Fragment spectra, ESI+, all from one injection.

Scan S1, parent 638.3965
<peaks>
86.097 -- 146
87.044 -- 122 "C4H7O2+"
89.060 -- 1000 "C4H9O2+"
101.060 -- 99 "C5H9O2+"
133.086 -- 763 "C6H13O3+"
145.086 -- 76 "C7H13O3+"
177.112 -- 169 "C8H17O4+"
187.144 -- 137
221.139 -- 52 "C10H21O5+"
621.372 -- 113
</peaks>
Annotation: Likely formula C27H56O15 ([M+NH4]+, ion C27H60NO15+). RT 4.4 min.
Possible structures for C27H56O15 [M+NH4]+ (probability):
- 0.11 OCCOCCOCCOCCOCCOCCOCCOCCOCCOCCOCCOCOCCOCCO
- 0.10 OCCOCCOCCOCCOCCOCCOCC(O)COCCOCCOCCOCCOCCOCCO (in silico)
- 0.79 not listed

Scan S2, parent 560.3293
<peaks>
86.097 -- 608 "C5H12N+"
171.077 -- 178 "C7H11N2O3+"
185.165 -- 186 "C10H21N2O+"
189.087 -- 264 "C7H13N2O4+"
213.160 -- 116 "C11H21N2O2+"
217.082 -- 1000 "C8H13N2O5+"
245.186 -- 243 "C12H25N2O3+"
288.156 -- 96 "C12H22N3O5+"
316.151 -- 965 "C13H22N3O6+"
429.235 -- 143 "C19H33N4O7+"
</peaks>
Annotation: Likely formula C25H45N5O9 ([M+H]+, ion C25H46N5O9+). RT 4.6 min.

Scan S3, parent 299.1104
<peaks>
85.065 -- 16 "C5H9O+"
95.049 -- 19 "C6H7O+"
95.086 -- 20 "C7H11+"
127.037 -- 26 "C4H8NaO3+"
135.081 -- 17 "C9H11O+"
165.091 -- 19 "C10H13O2+"
195.063 -- 202 "C8H12NaO4+"
213.074 -- 328 "C8H14NaO5+ loss of C4H6O2"
281.141 -- 21
299.111 -- 1000 "precursor"
</peaks>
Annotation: Likely formula C12H20O7 ([M+Na]+, ion C12H20NaO7+). RT 5.1 min.
Possible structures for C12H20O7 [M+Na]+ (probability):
- 0.49 3R-[3R-(3R-Hydroxybutyryloxy)-butyryloxy)buteric acid, CC(O)CC(=O)OC(C)CC(=O)OC(C)CC(=O)O
- 0.51 not listed

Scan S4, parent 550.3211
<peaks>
89.060 -- 6
237.121 -- 14 "C10H18N2NaO3+"
264.168 -- 7
350.205 -- 43 "C16H29N3NaO4+"
360.189 -- 8
418.232 -- 23 "C20H33N3NaO5+"
449.274 -- 191 "C21H38N4NaO5+"
488.284 -- 15 "C23H39N5NaO5+ loss of C2H6O2"
506.295 -- 267 "C23H41N5NaO6+ loss of C2H4O"
550.321 -- 1000 "precursor"
</peaks>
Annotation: Likely formula C25H45N5O7 ([M+Na]+, ion C25H45N5NaO7+). RT 5.3 min.

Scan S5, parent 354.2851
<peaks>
87.044 -- 112 "C4H7O2+"
89.060 -- 162 "C4H9O2+"
117.091 -- 1000 "C6H13O2+"
133.086 -- 189 "C6H13O3+"
175.133 -- 417 "C9H19O3+"
193.144 -- 104 "C9H21O4+"
233.176 -- 125
309.228 -- 887 "C15H33O6+ loss of C2H7N"
322.163 -- 298
337.166 -- 108
</peaks>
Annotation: Likely formula C17H36O6 ([M+NH4]+, ion C17H40NO6+). RT 5.6 min.
Possible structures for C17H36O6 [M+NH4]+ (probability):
- 0.43 CCOCC(C)OCC(C)OCC(C)OCC(C)OCC(C)O
- 0.11 CCOC(C)COC(C)COC(C)COC(C)COC(C)CO
- 0.03 CCOCCCOCCCOCCCOCCCOCCCO (in silico)
- 0.43 not listed

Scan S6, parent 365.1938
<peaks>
99.044 -- 6 "C5H7O2+"
176.081 -- 5
249.110 -- 9 "C12H18NaO4+"
265.142 -- 5 "C13H22NaO4+"
289.141 -- 19 "C15H22NaO4+ loss of C3H8O2"
303.193 -- 6 "C17H28NaO3+ loss of CH2O3"
307.152 -- 128 "C15H24NaO5+ loss of C3H6O"
329.174 -- 9
347.183 -- 118 "C18H28NaO5+ loss of H2O"
365.194 -- 1000 "precursor"
</peaks>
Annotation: Likely formula C18H30O6 ([M+Na]+, ion C18H30NaO6+). RT 5.7 min.
Possible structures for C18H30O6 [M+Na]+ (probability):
- 0.06 2,3-Dinor-TXB2 (LMFA03030003), CCCCCC(O)C=CC1OC(O)CC(O)C1CC=CCC(=O)O
- 0.05 2,3-Dinor-6-keto-prostaglandin F1 a, CCCCCC(O)C=CC1C(O)CC(O)C1CC(=O)CCC(=O)O
- 0.89 not listed

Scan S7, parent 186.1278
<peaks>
81.070 -- 31 "C6H9+"
93.070 -- 40 "C7H9+ loss of C6H7N"
95.086 -- 51 "C7H11+ loss of C6H5N"
107.086 -- 110 "C8H11+ loss of C5H5N"
109.101 -- 61 "C8H13+ loss of C5H3N"
119.086 -- 32 "C9H11+ loss of C4H5N"
123.117 -- 107
137.096 -- 54
157.089 -- 76 "C11H11N+•"
186.128 -- 1000 "precursor"
</peaks>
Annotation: Likely formula C13H15N ([M+H]+, ion C13H16N+). RT 6.1 min.

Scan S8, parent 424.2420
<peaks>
89.060 -- 7
194.115 -- 171 "C9H17NNaO2+"
210.110 -- 214 "C9H17NNaO3+"
211.095 -- 8
223.107 -- 11
224.126 -- 8
237.121 -- 326 "C10H18N2NaO3+"
364.210 -- 322 "C18H31NNaO5+ loss of CH4N2O"
381.235 -- 10
424.242 -- 1000 "precursor"
</peaks>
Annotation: Likely formula C19H35N3O6 ([M+Na]+, ion C19H35N3NaO6+). RT 6.1 min.

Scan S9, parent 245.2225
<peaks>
81.070 -- 288 "C6H9+"
85.065 -- 294 "C5H9O+"
95.086 -- 297 "C7H11+"
121.101 -- 178 "C9H13+"
135.117 -- 135 "C10H15+"
147.117 -- 270
165.127 -- 280
183.138 -- 320
200.165 -- 1000 "C11H22NO2+ loss of C2H7N"
201.149 -- 242
</peaks>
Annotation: The ion is C13H29N2O2+. Another ion of the same compound would help confirm this. RT 6.5 min.

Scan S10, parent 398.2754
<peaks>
89.060 -- 315 "C4H9O2+"
101.060 -- 74 "C5H9O2+"
103.075 -- 149 "C5H11O2+"
115.076 -- 102 "C6H11O2+"
117.091 -- 75 "C6H13O2+"
131.070 -- 1000 "C6H11O3+"
133.086 -- 91 "C6H13O3+"
173.117 -- 76 "C9H17O3+"
177.112 -- 184 "C8H17O4+"
199.133 -- 72 "C11H19O3+"
</peaks>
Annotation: Likely formula C18H36O8 ([M+NH4]+, ion C18H40NO8+). RT 6.5 min.

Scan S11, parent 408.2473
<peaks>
155.071 -- 49 "C8H11O3+"
173.081 -- 419 "C8H13O4+"
194.115 -- 278 "C9H17NNaO2+"
223.106 -- 42 "C9H16N2NaO3+"
227.128 -- 39 "C12H19O4+"
237.121 -- 310 "C10H18N2NaO3+"
245.139 -- 72 "C12H21O5+"
348.215 -- 198 "C18H31NNaO4+ loss of CH4N2O"
373.186 -- 48
408.247 -- 1000 "precursor"
</peaks>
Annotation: Likely formula C19H35N3O5 ([M+Na]+, ion C19H35N3NaO5+). RT 6.5 min.

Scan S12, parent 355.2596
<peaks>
109.101 -- 89 "C8H13+"
121.065 -- 56 "C8H9O+"
154.123 -- 1000 "C9H16NO+"
168.139 -- 158 "C10H18NO+"
171.149 -- 606 "C9H19N2O+"
172.133 -- 67 "C9H18NO2+"
185.165 -- 81 "C10H21N2O+"
319.239 -- 85 "C19H31N2O2+ loss of 2 H2O"
320.223 -- 55 "C19H30NO3+ loss of H2O + NH3"
337.249 -- 123 "C19H33N2O3+ loss of H2O"
</peaks>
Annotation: Likely formula C19H34N2O4 ([M+H]+, ion C19H35N2O4+). RT 6.9 min.

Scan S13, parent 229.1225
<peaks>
81.070 -- 144 "C6H9+"
95.086 -- 100 "C7H11+"
123.117 -- 115
147.117 -- 502 "C11H15+ loss of C4H2O2"
165.128 -- 248
171.081 -- 460 "C12H11O+ loss of C3H6O"
175.112 -- 123 "C12H15O+ loss of C3H2O"
187.112 -- 227 "C13H15O+ loss of C2H2O"
211.113 -- 104 "C15H15O+ loss of H2O"
229.123 -- 1000 "precursor"
</peaks>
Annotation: The ion is C15H17O2+. RT 7.0 min.

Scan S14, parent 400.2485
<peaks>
109.101 -- 106 "C8H13+"
154.123 -- 839 "C9H16NO+"
172.133 -- 1000 "C9H18NO2+"
197.129 -- 135
215.139 -- 241
273.185 -- 160 "C18H25O2+"
290.212 -- 253 "C18H28NO2+"
308.222 -- 122 "C18H30NO3+ loss of C6H4O"
325.249 -- 157
400.246 -- 821 "precursor"
</peaks>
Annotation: Tentative composition C24H34NO4+. RT 7.3 min.
Possible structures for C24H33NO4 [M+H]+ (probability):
- 0.10 Spiramine A, C=C1C2CCC3(C4CC5C6(C)CCCC5(C(O4)N4CCOC46)C3C2)C1OC(C)=O
- 0.05 C=C1CC23CCC1CC2C12CCCC4(C)C5OCCN5C1OC3C(OC(C)=O)C42
- 0.85 not listed

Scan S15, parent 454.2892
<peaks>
194.115 -- 286 "C9H17NNaO2+"
208.131 -- 41 "C10H19NNaO2+"
237.121 -- 451 "C10H18N2NaO3+"
240.157 -- 127 "C11H23NNaO3+"
362.231 -- 234 "C19H33NNaO4+ loss of C2H8N2O2"
394.257 -- 52 "C20H37NNaO5+ loss of CH4N2O"
422.263 -- 728 "C20H37N3NaO5+ loss of CH4O"
454.289 -- 1000 "precursor"
</peaks>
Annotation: Likely formula C21H41N3O6 ([M+Na]+, ion C21H41N3NaO6+). RT 7.3 min.

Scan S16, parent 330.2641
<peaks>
119.086 -- 224 "C9H11+"
147.117 -- 203 "C11H15+"
157.101 -- 281 "C12H13+"
159.117 -- 860 "C12H15+"
173.133 -- 708 "C13H17+"
187.148 -- 192
199.148 -- 693 "C15H19+"
217.159 -- 881 "C15H21O+"
235.170 -- 1000 "C15H23O2+ loss of C3H13NO2"
253.180 -- 350
</peaks>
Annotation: Level 3: related to the [M+NH4]+ ion of 12-Hydroxy-6-epi-albrassitriol, CC1(C)CCCC2(C)C1C(O)C=C(CO)C2(O)CO, with +C3H6 (+42.0470 Da). Likely C18H32O4, observed as [M+NH4]+. The link is tentative. RT 8.1 min.

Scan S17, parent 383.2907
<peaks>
109.101 -- 92 "C8H13+"
149.060 -- 64 "C9H9O2+"
153.139 -- 74 "C9H17N2+"
154.123 -- 1000 "C9H16NO+"
171.149 -- 676 "C9H19N2O+"
192.139 -- 77 "C12H18NO+"
210.186 -- 178 "C13H24NO+"
347.269 -- 106 "C21H35N2O2+ loss of 2 H2O"
365.281 -- 101 "C21H37N2O3+ loss of H2O"
383.286 -- 66
</peaks>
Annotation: Likely formula C21H38N2O4 ([M+H]+, ion C21H39N2O4+). RT 8.1 min.

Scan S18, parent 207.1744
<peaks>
81.070 -- 137 "C6H9+"
95.086 -- 179 "C7H11+"
105.070 -- 134 "C8H9+"
107.086 -- 107 "C8H11+"
119.086 -- 114 "C9H11+ loss of C5H12O"
133.101 -- 183 "C10H13+ loss of C4H10O"
147.117 -- 179 "C11H15+ loss of C3H8O"
161.133 -- 245 "C12H17+ loss of C2H6O"
189.164 -- 1000 "C14H21+ loss of H2O"
207.175 -- 477 "precursor"
</peaks>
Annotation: The ion is C14H23O+. RT 8.3 min.

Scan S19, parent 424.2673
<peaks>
89.059 -- 21
101.060 -- 289 "C5H9O2+"
252.156 -- 20
392.241 -- 1000 "C20H35NNaO5+ loss of CH4O"
424.268 -- 545 "precursor"
</peaks>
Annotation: Likely formula C21H39NO6 ([M+Na]+, ion C21H39NNaO6+). RT 8.5 min.

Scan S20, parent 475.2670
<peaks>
89.060 -- 1000 "C4H9O2+"
98.984 -- 42 "H4O4P+"
101.096 -- 28
107.070 -- 35
145.122 -- 456 "C8H17O2+"
154.123 -- 50
187.036 -- 30
243.099 -- 30
331.151 -- 26
387.143 -- 36
</peaks>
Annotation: Likely formula C20H43O10P ([M+H]+, ion C20H44O10P+). RT 8.7 min.
Possible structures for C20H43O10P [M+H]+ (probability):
- 0.11 CCCCOCCOCCOP(=O)(OCCOCCO)OCCOCCOCCCC (in silico)
- 0.89 not listed

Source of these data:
Source given for the study: environmental samples
Instrument: Q Exactive
Study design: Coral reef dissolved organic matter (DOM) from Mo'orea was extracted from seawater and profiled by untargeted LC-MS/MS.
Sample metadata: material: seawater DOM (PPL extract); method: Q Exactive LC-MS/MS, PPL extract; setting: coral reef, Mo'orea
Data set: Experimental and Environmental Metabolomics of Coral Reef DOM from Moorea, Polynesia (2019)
